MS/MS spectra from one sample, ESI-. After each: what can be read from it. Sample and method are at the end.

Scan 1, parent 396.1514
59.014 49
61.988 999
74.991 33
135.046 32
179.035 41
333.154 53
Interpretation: Not annotated. Collision energy 27.5.

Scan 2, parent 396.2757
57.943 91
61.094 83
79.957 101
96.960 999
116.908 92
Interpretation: Unknown. Collision energy 27.5.

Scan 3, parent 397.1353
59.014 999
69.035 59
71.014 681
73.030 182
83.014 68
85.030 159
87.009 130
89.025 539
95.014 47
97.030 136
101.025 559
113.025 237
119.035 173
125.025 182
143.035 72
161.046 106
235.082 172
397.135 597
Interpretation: Level 3: related to the [M-H]- ion of Palatinose, O=C(CO)C(O)C(O)C(O)COC1OC(CO)C(O)C(O)C1O, with +C3H4O (+56.0262 Da). (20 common, 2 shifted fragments) That gives C15H26O12 ([M-H]-). The link is tentative. Collision energy 27.5.
Peak assignments: 59.014: C2H3O2-; 71.014: C3H3O2-; 73.030: C3H5O2-; 83.014: C4H3O2-; 85.030: C4H5O2-; 87.009: C3H3O3-; 89.025: C3H5O3-; 95.014: C5H3O2-; 97.030: C5H5O2-; 101.025: C4H5O3-; 113.025: C5H5O3-; 119.035: C4H7O4-; 125.025: C6H5O3-; 143.035: C6H7O4-; 161.046: C6H9O5-; 235.082: C9H15O7- (C6H10O5 lost); 397.135: precursor

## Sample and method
Source given for the study: Leonurus japonicus
MS platform: Q Exactive
Data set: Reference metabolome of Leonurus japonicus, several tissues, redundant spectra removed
